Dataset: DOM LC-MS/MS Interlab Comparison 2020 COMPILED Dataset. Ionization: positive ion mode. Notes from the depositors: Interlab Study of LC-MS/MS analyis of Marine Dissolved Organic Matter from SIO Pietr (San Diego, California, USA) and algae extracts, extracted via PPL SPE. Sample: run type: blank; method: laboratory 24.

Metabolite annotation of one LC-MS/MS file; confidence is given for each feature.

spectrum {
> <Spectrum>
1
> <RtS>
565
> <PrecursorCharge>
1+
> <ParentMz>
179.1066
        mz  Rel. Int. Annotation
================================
  179.1067        100 C11H15O2+ precursor
  161.0962         44 C11H13O+ (H2O lost)
  119.0856         33 C9H11+ (C2H4O2 lost)
   59.0494         24 C3H7O+ (C8H8O lost)
  151.0181         21
  105.0336         17 C7H5O+ (C4H10O lost)
  161.0597         12
  121.0648         11 C8H9O+ (C3H6O lost)
   73.0284         10 C3H5O2+ (C8H10 lost)
  123.0231         10
  161.1326          9
   81.0699          8 C6H9+ (C5H6O2 lost)
   95.0856          8 C7H11+ (C4H4O2 lost)
   97.0076          7
  109.1012          7 C8H13+ (C3H2O2 lost)
  118.9545          7
  139.0183          7
  161.0387          7
  137.0597          6 C8H9O2+ (C3H6 lost)
  135.0234          6
  123.1167          6 C9H15+ (C2O2 lost)
  123.0441          6 C7H7O2+ (C4H8 lost)
}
C11H15O2+; most likely C11H14O2 as [M+H]+. No structure assigned. (p = 0.93)

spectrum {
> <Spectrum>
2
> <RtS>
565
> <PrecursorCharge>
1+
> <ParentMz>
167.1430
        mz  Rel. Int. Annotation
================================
  121.1012        100 C9H13+ (C2H6O lost)
  167.1431         98 C11H19O+ precursor
  107.0856         96 C8H11+ (C3H8O lost)
  149.0962         86
  149.1326         72 C11H17+ (H2O lost)
  139.0755         54
  149.0236         53
  123.0232         50
   93.0699         48 C7H9+ (C4H10O lost)
  109.0649         43 C7H9O+ (C4H10 lost)
  111.0206         42
  139.0183         40
  105.0337         36
   97.0285         33
  125.0961         31 C8H13O+ (C3H6 lost)
   81.0699         26 C6H9+ (C5H10O lost)
  109.1012         25 C8H13+ (C3H6O lost)
  149.0452         24
  131.0856         23
   79.0542         23 C6H7+ (C5H12O lost)
  139.1120         23 C9H15O+ (C2H4 lost)
   83.0492         22 C5H7O+ (C6H12 lost)
}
Ion formula C11H19O+; adduct and structure open. (p = 1.00)

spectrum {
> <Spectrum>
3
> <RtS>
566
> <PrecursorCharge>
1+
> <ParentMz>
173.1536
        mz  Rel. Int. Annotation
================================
  109.1013        100 C8H13+ (C2H8O2 lost)
   95.0856         77 C7H11+ (C3H10O2 lost)
   67.0544         55 C5H7+ (C5H14O2 lost)
  167.9720         47
  149.9616         47
  155.1068         38
  113.0598         37
  155.0704         35
  117.0911         32 C6H13O2+ (C4H8 lost)
   95.0492         24
   71.0493         23 C4H7O+ (C6H14O lost)
  137.0962         23
   89.0597         23
  127.1118         20 C8H15O+ (C2H6O lost)
   81.0700         18 C6H9+ (C4H12O2 lost)
   85.0649         18 C5H9O+ (C5H12O lost)
   69.0700         17 C5H9+ (C5H12O2 lost)
   57.0702         16 C4H9+ (C6H12O2 lost)
  144.9825         14
   93.0699         14 C7H9+ (C3H12O2 lost)
  131.9509         14
  127.0754         14
}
C10H21O2+; most likely C10H20O2 as [M+H]+. No structure assigned. (p = 0.95)

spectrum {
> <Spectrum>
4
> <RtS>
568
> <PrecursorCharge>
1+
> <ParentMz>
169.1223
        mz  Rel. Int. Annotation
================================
  107.0856        100 C8H11+ (C2H6O2 lost)
  151.1119         53 C10H15O+ (H2O lost)
  123.1169         37 C9H15+ (CH2O2 lost)
  109.1013         28 C8H13+ (C2H4O2 lost)
  109.0649         20 C7H9O+ (C3H8O lost)
  169.1224         19 C10H17O2+ precursor
   81.0700         17 C6H9+ (C4H8O2 lost)
  133.1013         16 C10H13+ (2 H2O lost)
   93.0700         15 C7H9+ (C3H8O2 lost)
   95.0856         14 C7H11+ (C3H6O2 lost)
  123.0805          9 C8H11O+ (C2H6O lost)
   67.0544          5 C5H7+ (C5H10O2 lost)
  105.0701          5 C8H9+ (C2H8O2 lost)
  111.0805          4 C7H11O+ (C3H6O lost)
  151.0755          4
   71.0492          3
   69.0701          3
  151.1482          3
   91.0543          3
  111.0441          3
  125.0191          3
   95.0491          2
}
C10H17O2+; most likely C10H16O2 as [M+H]+. No structure assigned. (p = 0.97)

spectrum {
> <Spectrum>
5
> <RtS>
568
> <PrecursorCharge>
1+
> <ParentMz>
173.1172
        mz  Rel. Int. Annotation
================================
  109.1012        100 C8H13+ (CH2O2 + H2O lost)
   95.0856         69 C7H11+ (C2H6O3 lost)
   67.0544         56 C5H7+ (C4H10O3 lost)
  167.9721         44
  149.9616         42
  113.0597         40 C6H9O2+ (C3H8O lost)
  155.1068         34 C9H15O2+ (H2O lost)
  155.0703         28
  117.0910         26 C6H13O2+ (C3H4O lost)
  137.0962         26 C9H13O+ (2 H2O lost)
   89.0597         19 C4H9O2+ (C5H8O lost)
   81.0700         18 C6H9+ (C3H8O3 lost)
  144.9826         18
   95.0492         18 C6H7O+ (C3H10O2 lost)
   71.0492         18 C4H7O+ (C5H10O2 lost)
  173.1170         16 C9H17O3+ precursor
  127.1118         16 C8H15O+ (CH2O2 lost)
   69.0701         16 C5H9+ (C4H8O3 lost)
  111.0441         14 C6H7O2+ (C3H10O lost)
   85.0649         14 C5H9O+ (C4H8O2 lost)
  127.0753         13 C7H11O2+ (C2H6O lost)
  113.0962         13 C7H13O+ (C2H4O2 lost)
}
Ion formula C9H17O3+; adduct and structure open. (p = 1.00)

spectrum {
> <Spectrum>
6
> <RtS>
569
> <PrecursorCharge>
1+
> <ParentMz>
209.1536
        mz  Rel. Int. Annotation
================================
  209.1538        100 C13H21O2+ precursor
  135.1169         24 C10H15+ (C3H6O2 lost)
  191.1794         22
  149.1324         21 C11H17+ (C2H4O2 lost)
   95.0855         19 C7H11+ (C6H10O2 lost)
  109.1012         17 C8H13+ (C5H8O2 lost)
  121.1012         17 C9H13+ (C4H8O2 lost)
  153.1275         16 C10H17O+ (C3H4O lost)
  107.0855         15 C8H11+ (C5H10O2 lost)
  163.1483         15 C12H19+ (CH2O2 lost)
  153.0910         14 C9H13O2+ (C4H8 lost)
  191.1431         14 C13H19O+ (H2O lost)
  125.0962         13 C8H13O+ (C5H8O lost)
  149.0959         12 C10H13O+ (C3H8O lost)
   69.0700         11 C5H9+ (C8H12O2 lost)
   93.0700         10 C7H9+ (C6H12O2 lost)
  173.1324          9 C13H17+ (2 H2O lost)
   85.1012          9 C6H13+ (C7H8O2 lost)
  135.0807          9 C9H11O+ (C4H10O lost)
  123.1170          8 C9H15+ (C4H6O2 lost)
   83.0855          8 C6H11+ (C7H10O2 lost)
  123.0234          7
}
Ion formula C13H21O2+; adduct and structure open. (p = 1.00)

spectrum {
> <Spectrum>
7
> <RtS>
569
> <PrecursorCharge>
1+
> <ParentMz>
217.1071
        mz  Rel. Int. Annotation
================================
  217.1071        100 C10H17O5+ precursor
  173.0810         91 C8H13O4+ (C2H4O lost)
  155.0703         76 C8H11O3+ (C2H6O2 lost)
  111.1169         50 C8H15+ (C2H2O5 lost)
  111.0441         34 C6H7O2+ (C4H10O3 lost)
   69.0700         30 C5H9+ (C5H8O5 lost)
  129.0547         15 C6H9O3+ (C4H8O2 lost)
   89.0598         15 C4H9O2+ (C6H8O3 lost)
  199.0967         11 C10H15O4+ (H2O lost)
  101.0598          8 C5H9O2+ (C5H8O3 lost)
  129.1271          7 C8H17O+ (C2O4 lost)
   83.0492          6 C5H7O+ (C5H10O4 lost)
   55.0546          5 C4H7+ (C6H10O5 lost)
   71.0856          3
  147.0653          3
   83.0855          3
  127.0754          3
  129.0699          3
   71.0492          2
   57.0702          2
  176.9809          2
   73.0649          2
}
Best ion formula, uncertain: C10H17O5+. (p = 0.82)

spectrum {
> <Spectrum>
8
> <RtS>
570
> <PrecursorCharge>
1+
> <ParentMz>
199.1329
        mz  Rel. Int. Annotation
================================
  111.1169        100 C8H15+ (C3H4O3 lost)
   69.0700         86 C5H9+ (C6H10O3 lost)
   83.0855         21 C6H11+ (C5H8O3 lost)
  163.1482         14
   97.1013         11 C7H13+ (C4H6O3 lost)
   55.0546         10 C4H7+ (C7H12O3 lost)
  181.1587          9
  181.1222          9 C11H17O2+ (H2O lost)
  123.0804          9 C8H11O+ (C3H8O2 lost)
  121.1012          8 C9H13+ (C2H6O3 lost)
   57.0702          8 C4H9+ (C7H10O3 lost)
  107.0855          8 C8H11+ (C3H8O3 lost)
   71.0492          6 C4H7O+ (C7H12O2 lost)
   81.0700          6 C6H9+ (C5H10O3 lost)
   95.0857          6 C7H11+ (C4H8O3 lost)
   97.0649          6 C6H9O+ (C5H10O2 lost)
  139.1117          5 C9H15O+ (C2H4O2 lost)
  153.1275          5 C10H17O+ (CH2O2 lost)
  111.0802          5 C7H11O+ (C4H8O2 lost)
  199.1328          5 C11H19O3+ precursor
  123.1168          5 C9H15+ (C2H4O3 lost)
  181.0862          5
}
Ion formula C11H19O3+; adduct and structure open. (p = 0.99)

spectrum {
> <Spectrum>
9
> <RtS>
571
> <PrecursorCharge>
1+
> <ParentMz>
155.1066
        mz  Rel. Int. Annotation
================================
  109.1013        100 C8H13+ (CH2O2 lost)
   95.0856         72 C7H11+ (C2H4O2 lost)
  137.0963         39 C9H13O+ (H2O lost)
   81.0700         38 C6H9+ (C3H6O2 lost)
   67.0544         33 C5H7+ (C4H8O2 lost)
  155.1068         30 C9H15O2+ precursor
   93.0700         15 C7H9+ (C2H6O2 lost)
  119.0857         15 C9H11+ (2 H2O lost)
  137.1326         14
  109.0649         11 C7H9O+ (C2H6O lost)
   57.0338         10 C3H5O+ (C6H10O lost)
   95.0492          9 C6H7O+ (C3H8O lost)
   97.0648          9 C6H9O+ (C3H6O lost)
   69.0700          9 C5H9+ (C4H6O2 lost)
   71.0493          9 C4H7O+ (C5H8O lost)
   85.0649          8 C5H9O+ (C4H6O lost)
   99.0441          7 C5H7O2+ (C4H8 lost)
   91.0542          6 C7H7+ (C2H8O2 lost)
  125.0191          6
  111.0805          5 C7H11O+ (C2H4O lost)
  137.0599          5
  113.0599          4 C6H9O2+ (C3H6 lost)
}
Ion formula C9H15O2+; adduct and structure open. (p = 1.00)

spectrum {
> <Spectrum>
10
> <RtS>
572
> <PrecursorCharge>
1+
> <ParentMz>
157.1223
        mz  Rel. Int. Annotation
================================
   69.0700        100 C5H9+ (C4H8O2 lost)
  139.1118         92 C9H15O+ (H2O lost)
   97.1013         60 C7H13+ (C2H4O2 lost)
  121.1012         56 C9H13+ (2 H2O lost)
  139.0755         51
  111.0805         47 C7H11O+ (C2H6O lost)
   97.0649         42 C6H9O+ (C3H8O lost)
   93.0700         42 C7H9+ (C2H8O2 lost)
  111.1169         39 C8H15+ (CH2O2 lost)
   81.0699         35 C6H9+ (C3H8O2 lost)
   95.0856         34 C7H11+ (C2H6O2 lost)
   83.0856         33 C6H11+ (C3H6O2 lost)
  157.1224         32 C9H17O2+ precursor
   55.0545         32 C4H7+ (C5H10O2 lost)
   83.0492         14 C5H7O+ (C4H10O lost)
   79.0543         12 C6H7+ (C3H10O2 lost)
   57.0702         11 C4H9+ (C5H8O2 lost)
  142.9783         10
   67.0544         10 C5H7+ (C4H10O2 lost)
   71.0492          8 C4H7O+ (C5H10O lost)
   99.0805          7 C6H11O+ (C3H6O lost)
  111.0442          6
}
C9H17O2+; most likely C9H16O2 as [M+H]+. No structure assigned. (p = 0.95).
Candidates for C9H16O2 [M+H]+, with the chance of each: Hept-trans-2-en-1-yl acetate, CCCCC=CCOC(C)=O (3%) | hex-2-en-1-yl propanoate, CCCC=CCOC(=O)CC (3%) | Delta-nonalactone, CCCCC1CCCC(=O)O1 (3%) | Allyl hexanoate, C=CCOC(=O)CCCCC (3%) | not listed (88%)

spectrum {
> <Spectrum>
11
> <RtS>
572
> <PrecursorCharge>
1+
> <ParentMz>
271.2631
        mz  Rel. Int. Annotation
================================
  271.2632        100 C17H35O2+ precursor
  229.2162         40 C14H29O2+ (C3H6 lost)
  103.0754         22 C5H11O2+ (C12H24 lost)
  227.0134         17
   57.0702         16    C4H9+
   71.0856         15   C5H11+
  109.1012          9 C8H13+ (C9H22O2 lost)
  117.0910          9 C6H13O2+ (C11H22 lost)
  183.0235          8
   85.1012          8 C6H13+ (C11H22O2 lost)
   97.1012          8 C7H13+ (C10H22O2 lost)
   95.0856          6 C7H11+ (C10H24O2 lost)
  149.1326          6 C11H17+ (C6H18O2 lost)
  211.1484          6
   97.0648          5 C6H9O+ (C11H26O lost)
  105.0337          5
   88.9984          5
   83.0492          5 C5H7O+ (C12H28O lost)
  140.9426          5
  153.1274          5
  139.1125          5 C9H15O+ (C8H20O lost)
   83.0856          4 C6H11+ (C11H24O2 lost)
}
C17H35O2+; most likely C17H34O2 as [M+H]+. No structure assigned. (p = 0.92).
Candidates for C17H34O2 [M+H]+, with the chance of each: Isopropyl myristate, CCCCCCCCCCCCCC(=O)OC(C)C (19%) | Propyl tetradecanoate, CCCCCCCCCCCCCC(=O)OCCC (6%) | not listed (75%)

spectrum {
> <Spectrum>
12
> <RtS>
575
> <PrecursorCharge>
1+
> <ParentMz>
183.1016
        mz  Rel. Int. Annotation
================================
  105.0336        100 C7H5O+ (C3H10O2 lost)
  123.0805         16 C8H11O+ (C2H4O2 lost)
   95.0856         14 C7H11+ (C3H4O3 lost)
  123.1169         12
  183.1014         11 C10H15O3+ precursor
  165.0911          9 C10H13O2+ (H2O lost)
  137.1326          9
   98.9842          9
  109.1013          9 C8H13+ (C2H2O3 lost)
  165.1275          9
   81.0700          8 C6H9+ (C4H6O3 lost)
  137.0962          8 C9H13O+ (CH2O2 lost)
  127.0156          6
  147.1171          5
   95.0493          5 C6H7O+ (C4H8O2 lost)
  131.9743          5
  113.9636          4
   99.0441          4
   57.0702          4
  155.0469          4
  107.0855          3
  119.0855          3
}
Ion formula C10H15O3+; adduct and structure open. (p = 0.99)

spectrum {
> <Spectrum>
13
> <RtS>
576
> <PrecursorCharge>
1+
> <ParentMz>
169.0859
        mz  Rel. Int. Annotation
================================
  107.0856        100 C8H11+ (CH2O3 lost)
  151.1118         50
  123.1168         40
  109.1012         29
  109.0649         19 C7H9O+ (C2H4O2 lost)
   81.0699         18 C6H9+ (C3H4O3 lost)
   93.0699         17 C7H9+ (C2H4O3 lost)
  133.1012         16
   95.0856         15 C7H11+ (C2H2O3 lost)
  123.0805         10 C8H11O+ (CH2O2 lost)
  169.0860          8 C9H13O3+ precursor
  151.0283          6
   67.0544          6 C5H7+ (C4H6O3 lost)
  111.0806          5 C7H11O+ (C2H2O2 lost)
  105.0700          4 C8H9+ (CH2O2 + H2O lost)
  151.0754          4 C9H11O2+ (H2O lost)
   71.0492          4
   91.0542          3
   69.0700          3
  111.0442          3
   79.0542          3
  151.1481          2
}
C9H13O3+; most likely C9H12O3 as [M+H]+. No structure assigned. (p = 0.92)

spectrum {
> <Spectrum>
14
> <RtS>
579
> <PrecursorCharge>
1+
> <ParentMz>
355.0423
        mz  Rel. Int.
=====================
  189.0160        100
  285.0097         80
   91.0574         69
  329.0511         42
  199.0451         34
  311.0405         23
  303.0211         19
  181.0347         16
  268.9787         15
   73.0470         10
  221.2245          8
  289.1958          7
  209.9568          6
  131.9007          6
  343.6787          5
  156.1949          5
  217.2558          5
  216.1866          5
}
No confident match or formula.

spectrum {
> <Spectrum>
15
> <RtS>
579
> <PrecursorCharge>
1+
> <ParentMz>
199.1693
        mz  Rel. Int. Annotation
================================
  111.1169        100 C8H15+ (C4H8O2 lost)
   69.0700         83 C5H9+ (C7H14O2 lost)
   83.0856         19 C6H11+ (C6H12O2 lost)
  163.1482         15 C12H19+ (2 H2O lost)
   97.1012         14 C7H13+ (C5H10O2 lost)
  199.1696         11 C12H23O2+ precursor
   55.0546         11 C4H7+ (C8H16O2 lost)
  123.0804         10
  121.1012         10 C9H13+ (C3H10O2 lost)
  107.0855          9 C8H11+ (C4H12O2 lost)
  181.1588          9 C12H21O+ (H2O lost)
   57.0702          8 C4H9+ (C8H14O2 lost)
   71.0493          7 C4H7O+ (C8H16O lost)
  181.1225          7
   95.0855          7 C7H11+ (C5H12O2 lost)
  153.1275          6 C10H17O+ (C2H6O lost)
   81.0700          6 C6H9+ (C6H14O2 lost)
  135.1171          6 C10H15+ (C2H8O2 lost)
  109.1013          6 C8H13+ (C4H10O2 lost)
   97.0650          5 C6H9O+ (C6H14O lost)
  111.0807          5 C7H11O+ (C5H12O lost)
  123.1168          4 C9H15+ (C3H8O2 lost)
}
C12H23O2+; most likely C12H22O2 as [M+H]+. No structure assigned. (p = 0.84)

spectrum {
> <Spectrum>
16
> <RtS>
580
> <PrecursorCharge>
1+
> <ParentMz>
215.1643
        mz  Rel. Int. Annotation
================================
  127.1118        100 C8H15O+ (C4H8O2 lost)
  109.1013         26 C8H13+ (C4H10O3 lost)
  123.0805         18
   71.0492          9 C4H7O+ (C8H16O2 lost)
   95.0857          8 C7H11+ (C5H12O3 lost)
  101.0599          7 C5H9O2+ (C7H14O lost)
   69.0701          6 C5H9+ (C7H14O3 lost)
   97.0650          6 C6H9O+ (C6H14O2 lost)
  180.0685          5
   57.0702          5 C4H9+ (C8H14O3 lost)
  129.0549          4 C6H9O3+ (C6H14 lost)
  174.9850          4
   81.0700          4 C6H9+ (C6H14O3 lost)
  147.0654          4
  173.1174          4
  111.0441          4
   55.0546          3
   67.0544          3
   99.0441          3
  181.1222          3
  155.1066          3
   89.0598          3
}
Ion formula C12H23O3+; adduct and structure open. (p = 0.99)

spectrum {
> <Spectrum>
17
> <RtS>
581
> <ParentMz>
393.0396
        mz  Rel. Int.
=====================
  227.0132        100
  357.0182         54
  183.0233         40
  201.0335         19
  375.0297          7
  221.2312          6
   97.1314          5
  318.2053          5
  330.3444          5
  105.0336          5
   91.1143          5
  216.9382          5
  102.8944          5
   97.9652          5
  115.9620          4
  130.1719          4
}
No annotation.

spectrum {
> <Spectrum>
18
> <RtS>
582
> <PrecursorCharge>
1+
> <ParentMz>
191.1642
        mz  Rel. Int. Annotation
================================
   59.0494        100 C3H7O+ (C7H16O2 lost)
   89.0598         25 C4H9O2+ (C6H14O lost)
  173.0964         23
   57.0702         23 C4H9+ (C6H14O3 lost)
  173.0599         22
  135.1170         20
   85.1012         19 C6H13+ (C4H10O3 lost)
  145.0651         17
  145.1014         17
  107.0703         15 C4H11O3+ (C6H12 lost)
  135.0805         13
  121.1014         11 C9H13+ (CH10O3 lost)
  107.0855          9 C8H11+ (C2H12O3 lost)
   73.0285          7 C3H5O2+ (C7H18O lost)
  131.0857          6
  149.9615          6
   69.0700          5 C5H9+ (C5H14O3 lost)
   95.0854          5 C7H11+ (C3H12O3 lost)
  172.9770          5
  133.1013          5
  149.1327          5
  149.0962          4
}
C10H23O3+; most likely C10H22O3 as [M+H]+. No structure assigned. (p = 0.95)

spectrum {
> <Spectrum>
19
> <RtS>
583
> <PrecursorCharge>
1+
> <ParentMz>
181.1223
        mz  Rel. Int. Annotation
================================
  181.1224        100 C11H17O2+ precursor
  123.0805         37 C8H11O+ (C3H6O lost)
  163.1482         18
  121.1014         15 C9H13+ (C2H4O2 lost)
  135.1170         14 C10H15+ (CH2O2 lost)
  107.0855         14 C8H11+ (C3H6O2 lost)
  163.1119         14 C11H15O+ (H2O lost)
  123.1171          7 C9H15+ (C2H2O2 lost)
   95.0856          7 C7H11+ (C4H6O2 lost)
   93.0700          6 C7H9+ (C4H8O2 lost)
  163.0755          6
   97.0286          6 C5H5O2+ (C6H12 lost)
  135.0806          6 C9H11O+ (C2H6O lost)
  139.0754          5 C8H11O2+ (C3H6 lost)
  105.0336          5
  163.0183          5
   81.0700          5 C6H9+ (C5H8O2 lost)
  157.9654          5
   79.0543          4 C6H7+ (C5H10O2 lost)
  123.0441          4 C7H7O2+ (C4H10 lost)
   97.0648          3 C6H9O+ (C5H8O lost)
  111.0805          3 C7H11O+ (C4H6O lost)
}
Ion formula C11H17O2+; adduct and structure open. (p = 1.00).
Candidates for C11H16O2 [M+H]+, with the chance of each: Dihydroactinidiolide, CC1(C)CCCC2(C)OC(=O)C=C12 (10%) | CC1=C(C)C2(C)CC(=O)OC2(C)C1 (4%) | not listed (86%)

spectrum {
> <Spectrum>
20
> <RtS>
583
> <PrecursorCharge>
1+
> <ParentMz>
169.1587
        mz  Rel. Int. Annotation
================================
  107.0856        100 C8H11+ (C3H10O lost)
  151.1119         54
  123.1169         39 C9H15+ (C2H6O lost)
  109.1013         29 C8H13+ (C3H8O lost)
  109.0649         19
   81.0699         18 C6H9+ (C5H12O lost)
   93.0700         16
  151.0278         16
  133.1013         16
   95.0856         15 C7H11+ (C4H10O lost)
  123.0805         11
  105.0699          5
   67.0544          5 C5H7+ (C6H14O lost)
  149.0235          4
  111.0805          4 C7H11O+ (C4H10 lost)
   71.0493          4
  169.1587          4 C11H21O+ precursor
   69.0700          4
  151.1482          4
  151.0757          3
  111.0442          3
   95.0491          3
}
C11H21O+; most likely C11H20O as [M+H]+. No structure assigned. (p = 0.90)

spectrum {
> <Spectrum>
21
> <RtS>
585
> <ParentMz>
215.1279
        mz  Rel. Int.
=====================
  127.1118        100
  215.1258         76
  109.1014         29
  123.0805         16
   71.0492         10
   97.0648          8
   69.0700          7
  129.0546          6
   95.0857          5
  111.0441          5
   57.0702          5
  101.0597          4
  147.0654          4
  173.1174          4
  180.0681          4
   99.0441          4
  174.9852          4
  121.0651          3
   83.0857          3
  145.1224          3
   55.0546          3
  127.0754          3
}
Unknown.

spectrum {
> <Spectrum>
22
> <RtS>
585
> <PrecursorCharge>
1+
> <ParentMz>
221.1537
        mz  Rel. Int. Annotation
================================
  193.1590        100 C13H21O+ (CO lost)
  221.1538         98 C14H21O2+ precursor
  161.0962         86 C11H13O+ (C3H8O lost)
  137.0963         55 C9H13O+ (C5H8O lost)
  165.0910         54 C10H13O2+ (C4H8 lost)
  175.1483         50 C13H19+ (CH2O2 lost)
  111.0805         48 C7H11O+ (C7H10O lost)
   57.0702         34 C4H9+ (C10H12O2 lost)
  153.0911         33 C9H13O2+ (C5H8 lost)
  109.1014         29 C8H13+ (C6H8O2 lost)
  203.1796         27
  121.0647         19 C8H9O+ (C6H12O lost)
  107.0856         19 C8H11+ (C6H10O2 lost)
  133.1015         17 C10H13+ (C4H8O2 lost)
  203.1433         16 C14H19O+ (H2O lost)
  147.1169         14 C11H15+ (C3H6O2 lost)
  121.1013         13 C9H13+ (C5H8O2 lost)
  119.0857         12 C9H11+ (C5H10O2 lost)
  151.1120         12 C10H15O+ (C4H6O lost)
  123.1169         12 C9H15+ (C5H6O2 lost)
  151.0757         11 C9H11O2+ (C5H10 lost)
   83.0856         10 C6H11+ (C8H10O2 lost)
}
C14H21O2+; most likely C14H20O2 as [M+H]+. No structure assigned. (p = 0.79).
Candidates for C14H20O2 [M+H]+, with the chance of each: 2,6-Di-tert-butyl-1,4-benzoquinone, CC(C)(C)C1=CC(=O)C=C(C(C)(C)C)C1=O (16%) | 3,5-Di-tert-butyl-o-benzoquinone, CC(C)(C)C1=CC(=O)C(=O)C(C(C)(C)C)=C1 (7%) | CC(C)(C)C1=CC(=O)C(C(C)(C)C)=CC1=O (5%) | not listed (72%)

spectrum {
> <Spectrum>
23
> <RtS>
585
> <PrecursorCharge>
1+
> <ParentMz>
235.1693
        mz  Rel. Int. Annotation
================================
  235.1694        100 C15H23O2+ precursor
  179.1067         14 C11H15O2+ (C4H8 lost)
  101.0598          6 C5H9O2+ (C10H14 lost)
  217.1950          5
   57.0702          4 C4H9+ (C11H14O2 lost)
  193.1225          2 C12H17O2+ (C3H6 lost)
  123.0441          2 C7H7O2+ (C8H16 lost)
  218.1107          2
   95.0854          1 C7H11+ (C8H12O2 lost)
  175.1485          1 C13H19+ (C2H4O2 lost)
  217.0123          1
  147.1165          1 C11H15+ (C4H8O2 lost)
  175.1115          1 C12H15O+ (C3H8O lost)
  177.1629          1 C13H21+ (C2H2O2 lost)
  109.1012          1 C8H13+ (C7H10O2 lost)
  133.1012          1 C10H13+ (C5H10O2 lost)
  111.0441          1 C6H7O2+ (C9H16 lost)
  161.1321          1 C12H17+ (C3H6O2 lost)
  123.0231          1
  173.0810          1
  163.1483          1 C12H19+ (C3H4O2 lost)
  189.1642          1 C14H21+ (CH2O2 lost)
}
C15H23O2+; most likely C15H22O2 as [M+H]+. No structure assigned. (p = 0.97)

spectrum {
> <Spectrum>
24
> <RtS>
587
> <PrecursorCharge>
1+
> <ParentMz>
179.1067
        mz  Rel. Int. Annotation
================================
  179.1067        100 C11H15O2+ precursor
  161.0962         45 C11H13O+ (H2O lost)
  119.0857         37 C9H11+ (C2H4O2 lost)
   59.0494         27 C3H7O+ (C8H8O lost)
  151.0180         13
   73.0285         12 C3H5O2+ (C8H10 lost)
  121.0647         11 C8H9O+ (C3H6O lost)
  161.0599         11
  161.1326         10
  109.1013         10 C8H13+ (C3H2O2 lost)
  105.0335         10 C7H5O+ (C4H10O lost)
  133.1012          8 C10H13+ (CH2O2 lost)
  123.1168          8 C9H15+ (C2O2 lost)
   95.0855          7 C7H11+ (C4H4O2 lost)
  133.0648          7 C9H9O+ (C2H6O lost)
   81.0699          6 C6H9+ (C5H6O2 lost)
  123.0442          6 C7H7O2+ (C4H8 lost)
  137.0598          6 C8H9O2+ (C3H6 lost)
   91.0543          5 C7H7+ (C4H8O2 lost)
  121.1011          5 C9H13+ (C2H2O2 lost)
   57.0701          4 C4H9+ (C7H6O2 lost)
  123.0806          4 C8H11O+ (C3H4O lost)
}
Ion formula C11H15O2+; adduct and structure open. (p = 1.00)

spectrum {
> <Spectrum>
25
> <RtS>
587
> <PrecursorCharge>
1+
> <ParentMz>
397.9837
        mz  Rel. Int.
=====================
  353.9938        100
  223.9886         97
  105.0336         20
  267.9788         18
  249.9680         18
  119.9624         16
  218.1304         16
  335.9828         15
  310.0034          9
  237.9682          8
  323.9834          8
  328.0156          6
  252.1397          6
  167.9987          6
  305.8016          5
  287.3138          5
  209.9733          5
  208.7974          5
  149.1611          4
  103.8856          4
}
No annotation.
